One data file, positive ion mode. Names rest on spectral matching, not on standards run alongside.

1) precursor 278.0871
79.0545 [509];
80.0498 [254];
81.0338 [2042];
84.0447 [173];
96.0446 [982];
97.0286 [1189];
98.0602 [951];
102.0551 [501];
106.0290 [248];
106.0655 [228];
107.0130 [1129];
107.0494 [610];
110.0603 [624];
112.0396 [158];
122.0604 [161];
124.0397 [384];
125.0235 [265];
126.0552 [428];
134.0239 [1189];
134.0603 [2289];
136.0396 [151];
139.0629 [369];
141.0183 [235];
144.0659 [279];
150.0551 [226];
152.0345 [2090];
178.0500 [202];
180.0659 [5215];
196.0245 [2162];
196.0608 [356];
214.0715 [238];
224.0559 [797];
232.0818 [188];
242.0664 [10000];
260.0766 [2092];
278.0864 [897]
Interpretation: Ion formula C10H16NO8+; adduct and structure open. Estimated probability 0.96. Retention time: 2.1 min.
Peak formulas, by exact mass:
m/z 79.0545 C6H7+
m/z 81.0338 C5H5O+
m/z 96.0446 C5H6NO+
m/z 97.0286 C5H5O2+
m/z 98.0602 C5H8NO+
m/z 102.0551 C4H8NO2+
m/z 107.0494 C7H7O+
m/z 110.0603 C6H8NO+
m/z 126.0552 C6H8NO2+
m/z 134.0239 C7H4NO2+
m/z 134.0603 C8H8NO+
m/z 152.0345 C7H6NO3+
m/z 180.0659 C9H10NO3+
m/z 196.0245 C8H6NO5+
m/z 224.0559 C10H10NO5+
m/z 242.0664 C10H12NO6+
m/z 260.0766 C10H14NO7+
m/z 278.0864 C10H16NO8+ precursor

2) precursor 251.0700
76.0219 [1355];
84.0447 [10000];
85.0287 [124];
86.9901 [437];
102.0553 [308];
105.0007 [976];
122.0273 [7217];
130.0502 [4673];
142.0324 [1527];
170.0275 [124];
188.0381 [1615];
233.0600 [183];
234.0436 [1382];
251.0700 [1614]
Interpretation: C8H14N2O5S, seen as [M+H]+. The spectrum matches gamma-Glutamylcysteine, NC(CCC(=O)NC(CS)C(=O)O)C(=O)O (MSI level 2). (Carboxylic acids and derivatives). Retention time: 2.4 min.
Peak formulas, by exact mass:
m/z 76.0219 C2H6NS+
m/z 84.0447 C4H6NO+
m/z 86.9901 C3H3OS+
m/z 102.0553 C4H8NO2+
m/z 105.0007 C3H5O2S+
m/z 122.0273 C3H8NO2S+
m/z 130.0502 C5H8NO3+
m/z 142.0324 C6H8NOS+
m/z 188.0381 C7H10NO3S+
m/z 234.0436 C8H12NO5S+
m/z 251.0700 C8H15N2O5S+ precursor

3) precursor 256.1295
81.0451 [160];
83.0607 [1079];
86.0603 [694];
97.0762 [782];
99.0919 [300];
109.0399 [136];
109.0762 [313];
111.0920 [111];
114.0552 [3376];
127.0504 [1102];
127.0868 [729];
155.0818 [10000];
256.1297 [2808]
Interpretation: Ion formula C11H18N3O4+; adduct and structure open. Likely class: Carboxylic acids and derivatives. Estimated probability 0.96. Retention time: 2.2 min.
Peak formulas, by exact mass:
m/z 83.0607 C4H7N2+
m/z 86.0603 C4H8NO+
m/z 97.0762 C5H9N2+
m/z 114.0552 C5H8NO2+
m/z 127.0504 C5H7N2O2+
m/z 127.0868 C6H11N2O+
m/z 155.0818 C7H11N2O2+
m/z 256.1297 C11H18N3O4+ precursor

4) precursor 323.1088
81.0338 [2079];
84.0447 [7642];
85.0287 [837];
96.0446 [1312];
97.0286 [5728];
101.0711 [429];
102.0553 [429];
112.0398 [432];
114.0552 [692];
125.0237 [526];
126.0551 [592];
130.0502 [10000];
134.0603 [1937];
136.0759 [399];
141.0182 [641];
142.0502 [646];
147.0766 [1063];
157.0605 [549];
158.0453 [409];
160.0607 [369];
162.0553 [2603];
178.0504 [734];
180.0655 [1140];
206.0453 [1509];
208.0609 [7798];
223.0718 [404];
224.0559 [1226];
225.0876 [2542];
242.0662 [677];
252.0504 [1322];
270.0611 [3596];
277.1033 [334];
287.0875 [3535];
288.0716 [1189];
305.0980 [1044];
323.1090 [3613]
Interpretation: Ion C11H19N2O9+, likely [M+H]+ of C11H18N2O9; structure open. Likely class: Carboxylic acids and derivatives. Estimated probability 0.95. Retention time: 2.2 min.
Peak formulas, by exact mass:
m/z 81.0338 C5H5O+
m/z 84.0447 C4H6NO+
m/z 85.0287 C4H5O2+
m/z 96.0446 C5H6NO+
m/z 97.0286 C5H5O2+
m/z 101.0711 C4H9N2O+
m/z 102.0553 C4H8NO2+
m/z 112.0398 C5H6NO2+
m/z 114.0552 C5H8NO2+
m/z 125.0237 C6H5O3+
m/z 126.0551 C6H8NO2+
m/z 130.0502 C5H8NO3+
m/z 134.0603 C8H8NO+
m/z 141.0182 C6H5O4+
m/z 142.0502 C6H8NO3+
m/z 147.0766 C5H11N2O3+
m/z 157.0605 C6H9N2O3+
m/z 158.0453 C6H8NO4+
m/z 162.0553 C9H8NO2+
m/z 178.0504 C9H8NO3+
m/z 180.0655 C9H10NO3+
m/z 206.0453 C10H8NO4+
m/z 208.0609 C10H10NO4+
m/z 223.0718 C10H11N2O4+
m/z 224.0559 C10H10NO5+
m/z 225.0876 C10H13N2O4+
m/z 242.0662 C10H12NO6+
m/z 252.0504 C11H10NO6+
m/z 270.0611 C11H12NO7+
m/z 287.0875 C11H15N2O7+
m/z 288.0716 C11H14NO8+
m/z 305.0980 C11H17N2O8+
m/z 323.1090 C11H19N2O9+ precursor

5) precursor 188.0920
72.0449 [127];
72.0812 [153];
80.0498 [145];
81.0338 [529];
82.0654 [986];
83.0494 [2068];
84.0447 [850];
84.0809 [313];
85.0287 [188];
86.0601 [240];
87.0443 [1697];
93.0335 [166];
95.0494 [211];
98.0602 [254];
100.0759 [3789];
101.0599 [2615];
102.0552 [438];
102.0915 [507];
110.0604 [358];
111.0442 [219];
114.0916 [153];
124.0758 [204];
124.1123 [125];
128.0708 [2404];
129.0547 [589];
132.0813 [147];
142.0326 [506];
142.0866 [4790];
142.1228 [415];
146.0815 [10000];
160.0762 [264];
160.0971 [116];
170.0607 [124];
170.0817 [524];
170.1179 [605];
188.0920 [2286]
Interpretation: Ion C8H14NO4+, likely [M+H]+ of C8H13NO4; structure open. Estimated probability 0.78. Retention time: 2.3 min.
Peak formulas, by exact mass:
m/z 81.0338 C5H5O+
m/z 82.0654 C5H8N+
m/z 83.0494 C5H7O+
m/z 84.0447 C4H6NO+
m/z 87.0443 C4H7O2+
m/z 100.0759 C5H10NO+
m/z 101.0599 C5H9O2+
m/z 102.0552 C4H8NO2+
m/z 102.0915 C5H12NO+
m/z 128.0708 C6H10NO2+
m/z 129.0547 C6H9O3+
m/z 142.0866 C7H12NO2+
m/z 146.0815 C6H12NO3+
m/z 170.0817 C8H12NO3+
m/z 188.0920 C8H14NO4+ precursor

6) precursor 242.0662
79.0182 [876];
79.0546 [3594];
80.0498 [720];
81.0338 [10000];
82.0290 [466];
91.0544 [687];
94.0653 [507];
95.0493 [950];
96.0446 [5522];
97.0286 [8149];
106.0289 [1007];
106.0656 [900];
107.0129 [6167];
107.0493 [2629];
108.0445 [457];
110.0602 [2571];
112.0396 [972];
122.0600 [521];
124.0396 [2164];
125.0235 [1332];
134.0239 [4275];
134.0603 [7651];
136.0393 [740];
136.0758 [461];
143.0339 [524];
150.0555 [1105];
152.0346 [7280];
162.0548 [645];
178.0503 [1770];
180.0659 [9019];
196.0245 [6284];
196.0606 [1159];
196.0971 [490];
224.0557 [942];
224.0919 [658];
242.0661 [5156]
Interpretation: Ion formula C10H12NO6+; adduct and structure open. Estimated probability 1.00. Retention time: 2.2 min.
Peak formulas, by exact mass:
m/z 79.0182 C5H3O+
m/z 79.0546 C6H7+
m/z 80.0498 C5H6N+
m/z 81.0338 C5H5O+
m/z 82.0290 C4H4NO+
m/z 91.0544 C7H7+
m/z 94.0653 C6H8N+
m/z 95.0493 C6H7O+
m/z 96.0446 C5H6NO+
m/z 97.0286 C5H5O2+
m/z 106.0289 C6H4NO+
m/z 106.0656 C7H8N+
m/z 107.0493 C7H7O+
m/z 108.0445 C6H6NO+
m/z 110.0602 C6H8NO+
m/z 112.0396 C5H6NO2+
m/z 122.0600 C7H8NO+
m/z 124.0396 C6H6NO2+
m/z 125.0235 C6H5O3+
m/z 134.0239 C7H4NO2+
m/z 134.0603 C8H8NO+
m/z 136.0393 C7H6NO2+
m/z 136.0758 C8H10NO+
m/z 143.0339 C6H7O4+
m/z 150.0555 C8H8NO2+
m/z 152.0346 C7H6NO3+
m/z 162.0548 C9H8NO2+
m/z 178.0503 C9H8NO3+
m/z 180.0659 C9H10NO3+
m/z 196.0245 C8H6NO5+
m/z 196.0606 C9H10NO4+
m/z 224.0557 C10H10NO5+
m/z 242.0661 C10H12NO6+ precursor

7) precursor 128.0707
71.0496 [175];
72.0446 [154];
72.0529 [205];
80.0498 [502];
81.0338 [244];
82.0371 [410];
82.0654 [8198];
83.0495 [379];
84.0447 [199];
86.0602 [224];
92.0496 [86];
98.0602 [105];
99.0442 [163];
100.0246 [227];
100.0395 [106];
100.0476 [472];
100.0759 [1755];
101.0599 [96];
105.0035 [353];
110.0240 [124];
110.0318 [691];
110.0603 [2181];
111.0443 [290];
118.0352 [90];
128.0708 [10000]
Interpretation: Ion formula C6H10NO2+; adduct and structure open. Estimated probability 1.00. Retention time: 2.3 min.
Peak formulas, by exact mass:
m/z 80.0498 C5H6N+
m/z 82.0654 C5H8N+
m/z 83.0495 C5H7O+
m/z 100.0759 C5H10NO+
m/z 110.0603 C6H8NO+
m/z 128.0708 C6H10NO2+ precursor

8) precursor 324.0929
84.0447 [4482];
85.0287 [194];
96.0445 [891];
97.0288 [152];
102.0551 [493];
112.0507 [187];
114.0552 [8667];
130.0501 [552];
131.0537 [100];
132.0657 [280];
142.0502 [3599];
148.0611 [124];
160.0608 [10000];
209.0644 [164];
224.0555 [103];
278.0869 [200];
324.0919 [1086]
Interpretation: Tentative composition C11H18NO10+. Likely class: Carboxylic acids and derivatives. Estimated probability 0.59. Retention time: 2.3 min.
Peak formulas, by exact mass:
m/z 84.0447 C4H6NO+
m/z 96.0445 C5H6NO+
m/z 102.0551 C4H8NO2+
m/z 114.0552 C5H8NO2+
m/z 130.0501 C5H8NO3+
m/z 142.0502 C6H8NO3+
m/z 160.0608 C6H10NO4+
m/z 324.0919 C11H18NO10+ precursor

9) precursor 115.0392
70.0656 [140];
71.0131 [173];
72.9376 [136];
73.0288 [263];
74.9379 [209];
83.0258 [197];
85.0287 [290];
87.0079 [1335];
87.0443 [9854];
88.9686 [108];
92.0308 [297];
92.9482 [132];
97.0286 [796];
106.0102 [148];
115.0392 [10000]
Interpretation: Ion formula C5H7O3+; adduct and structure open. Estimated probability 1.00. Retention time: 2.4 min.
Peak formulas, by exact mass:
m/z 87.0079 C3H3O3+
m/z 87.0443 C4H7O2+
m/z 97.0286 C5H5O2+
m/z 115.0392 C5H7O3+ precursor

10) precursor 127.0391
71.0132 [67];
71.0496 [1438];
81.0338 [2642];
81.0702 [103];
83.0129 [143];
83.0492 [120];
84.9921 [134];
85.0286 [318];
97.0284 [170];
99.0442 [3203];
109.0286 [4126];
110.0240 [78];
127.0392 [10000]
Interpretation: Ion formula C6H7O3+; adduct and structure open. Estimated probability 1.00. Retention time: 2.1 min.
Peak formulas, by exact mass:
m/z 71.0496 C4H7O+
m/z 81.0338 C5H5O+
m/z 85.0286 C4H5O2+
m/z 97.0284 C5H5O2+
m/z 99.0442 C5H7O2+
m/z 109.0286 C6H5O2+
m/z 127.0392 C6H7O3+ precursor

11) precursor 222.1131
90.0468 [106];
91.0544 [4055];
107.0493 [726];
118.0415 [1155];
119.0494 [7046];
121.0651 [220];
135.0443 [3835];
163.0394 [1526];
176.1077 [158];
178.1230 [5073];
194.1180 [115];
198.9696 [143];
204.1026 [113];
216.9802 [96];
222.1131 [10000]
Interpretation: Ion formula C12H16NO3+; adduct and structure open. Estimated probability 1.00. Retention time: 2.2 min.
Peak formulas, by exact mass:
m/z 91.0544 C7H7+
m/z 107.0493 C7H7O+
m/z 118.0415 C8H6O+•
m/z 119.0494 C8H7O+
m/z 135.0443 C8H7O2+
m/z 163.0394 C9H7O3+
m/z 178.1230 C11H16NO+
m/z 222.1131 C12H16NO3+ precursor

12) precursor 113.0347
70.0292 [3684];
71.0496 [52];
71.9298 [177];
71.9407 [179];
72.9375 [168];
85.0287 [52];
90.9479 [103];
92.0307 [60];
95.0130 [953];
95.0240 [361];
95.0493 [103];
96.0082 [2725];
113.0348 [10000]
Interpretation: [M+H]+, C4H4N2O2, O=c1cc[nH]c(=O)[nH]1, Uracil [level 2]. Belongs to Organoheterocyclic compounds / Diazines. Retention time: 2.2 min.
Peak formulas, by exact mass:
m/z 70.0292 C3H4NO+
m/z 95.0240 C4H3N2O+
m/z 96.0082 C4H2NO2+
m/z 113.0348 C4H5N2O2+ precursor

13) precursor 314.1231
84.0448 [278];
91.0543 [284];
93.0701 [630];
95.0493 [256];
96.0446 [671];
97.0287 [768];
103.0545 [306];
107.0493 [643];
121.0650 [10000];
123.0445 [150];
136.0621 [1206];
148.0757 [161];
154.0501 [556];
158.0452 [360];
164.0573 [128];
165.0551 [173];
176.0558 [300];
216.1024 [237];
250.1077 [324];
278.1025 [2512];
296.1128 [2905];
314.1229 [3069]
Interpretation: Ion C14H20NO7+, likely [M+H]+ of C14H19NO7; structure open. Estimated probability 0.82. Retention time: 2.3 min.
Peak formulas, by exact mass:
m/z 93.0701 C7H9+
m/z 96.0446 C5H6NO+
m/z 97.0287 C5H5O2+
m/z 107.0493 C7H7O+
m/z 121.0650 C8H9O+
m/z 154.0501 C7H8NO3+
m/z 278.1025 C14H16NO5+
m/z 296.1128 C14H18NO6+
m/z 314.1229 C14H20NO7+ precursor

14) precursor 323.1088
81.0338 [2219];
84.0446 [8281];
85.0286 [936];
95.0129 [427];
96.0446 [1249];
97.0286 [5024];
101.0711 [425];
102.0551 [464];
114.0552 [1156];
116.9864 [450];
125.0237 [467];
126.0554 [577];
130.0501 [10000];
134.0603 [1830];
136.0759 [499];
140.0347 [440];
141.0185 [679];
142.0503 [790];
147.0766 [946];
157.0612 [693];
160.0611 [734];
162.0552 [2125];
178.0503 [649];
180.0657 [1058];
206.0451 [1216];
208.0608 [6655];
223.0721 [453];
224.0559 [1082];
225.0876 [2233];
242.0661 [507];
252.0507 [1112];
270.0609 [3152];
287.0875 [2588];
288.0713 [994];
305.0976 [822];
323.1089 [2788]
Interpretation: Ion C11H19N2O9+, likely [M+H]+ of C11H18N2O9; structure open. Likely class: Carboxylic acids and derivatives. Estimated probability 0.95. Retention time: 2.3 min.
Peak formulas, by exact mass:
m/z 81.0338 C5H5O+
m/z 84.0446 C4H6NO+
m/z 85.0286 C4H5O2+
m/z 95.0129 C5H3O2+
m/z 96.0446 C5H6NO+
m/z 97.0286 C5H5O2+
m/z 101.0711 C4H9N2O+
m/z 102.0551 C4H8NO2+
m/z 114.0552 C5H8NO2+
m/z 125.0237 C6H5O3+
m/z 126.0554 C6H8NO2+
m/z 130.0501 C5H8NO3+
m/z 134.0603 C8H8NO+
m/z 136.0759 C8H10NO+
m/z 140.0347 C6H6NO3+
m/z 141.0185 C6H5O4+
m/z 142.0503 C6H8NO3+
m/z 147.0766 C5H11N2O3+
m/z 157.0612 C6H9N2O3+
m/z 160.0611 C6H10NO4+
m/z 162.0552 C9H8NO2+
m/z 178.0503 C9H8NO3+
m/z 180.0657 C9H10NO3+
m/z 206.0451 C10H8NO4+
m/z 208.0608 C10H10NO4+
m/z 223.0721 C10H11N2O4+
m/z 224.0559 C10H10NO5+
m/z 225.0876 C10H13N2O4+
m/z 242.0661 C10H12NO6+
m/z 252.0507 C11H10NO6+
m/z 270.0609 C11H12NO7+
m/z 287.0875 C11H15N2O7+
m/z 288.0713 C11H14NO8+
m/z 305.0976 C11H17N2O8+
m/z 323.1089 C11H19N2O9+ precursor

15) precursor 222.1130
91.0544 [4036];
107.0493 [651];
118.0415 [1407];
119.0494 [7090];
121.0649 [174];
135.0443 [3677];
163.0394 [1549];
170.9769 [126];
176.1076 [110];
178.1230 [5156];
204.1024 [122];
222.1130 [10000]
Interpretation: Ion formula C12H16NO3+; adduct and structure open. Estimated probability 1.00. Retention time: 2.4 min.
Peak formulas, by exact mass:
m/z 91.0544 C7H7+
m/z 107.0493 C7H7O+
m/z 118.0415 C8H6O+•
m/z 119.0494 C8H7O+
m/z 135.0443 C8H7O2+
m/z 163.0394 C9H7O3+
m/z 178.1230 C11H16NO+
m/z 222.1130 C12H16NO3+ precursor

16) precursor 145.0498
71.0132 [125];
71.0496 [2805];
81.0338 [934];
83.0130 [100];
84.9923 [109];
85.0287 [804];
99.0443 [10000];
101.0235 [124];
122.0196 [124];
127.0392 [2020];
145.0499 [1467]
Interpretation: Ion formula C6H9O4+; adduct and structure open. Estimated probability 1.00. Retention time: 2.2 min.
Peak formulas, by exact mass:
m/z 71.0496 C4H7O+
m/z 81.0338 C5H5O+
m/z 85.0287 C4H5O2+
m/z 99.0443 C5H7O2+
m/z 127.0392 C6H7O3+
m/z 145.0499 C6H9O4+ precursor

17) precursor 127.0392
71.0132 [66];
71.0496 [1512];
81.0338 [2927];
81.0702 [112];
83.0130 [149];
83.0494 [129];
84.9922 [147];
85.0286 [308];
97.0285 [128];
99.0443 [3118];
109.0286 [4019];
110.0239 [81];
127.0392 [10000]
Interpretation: Ion formula C6H7O3+; adduct and structure open. Estimated probability 1.00. Retention time: 2.3 min.
Peak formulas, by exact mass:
m/z 71.0496 C4H7O+
m/z 81.0338 C5H5O+
m/z 85.0286 C4H5O2+
m/z 99.0443 C5H7O2+
m/z 109.0286 C6H5O2+
m/z 127.0392 C6H7O3+ precursor

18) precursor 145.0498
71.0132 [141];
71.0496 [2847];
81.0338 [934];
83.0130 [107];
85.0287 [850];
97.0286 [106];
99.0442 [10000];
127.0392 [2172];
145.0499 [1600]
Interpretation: Ion formula C6H9O4+; adduct and structure open. Estimated probability 1.00. Retention time: 2.4 min.
Peak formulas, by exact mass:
m/z 71.0496 C4H7O+
m/z 81.0338 C5H5O+
m/z 85.0287 C4H5O2+
m/z 99.0442 C5H7O2+
m/z 127.0392 C6H7O3+
m/z 145.0499 C6H9O4+ precursor

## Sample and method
Organism or sample type: Solanum lycopersicum
MS platform: Q Exactive
Method: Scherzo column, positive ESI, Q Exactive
Extract: methanol-water (1:1)
Material: Core
Data set: Tomato Endophyte Positive Mode
Keywords: Tomato, Endophyte
Repository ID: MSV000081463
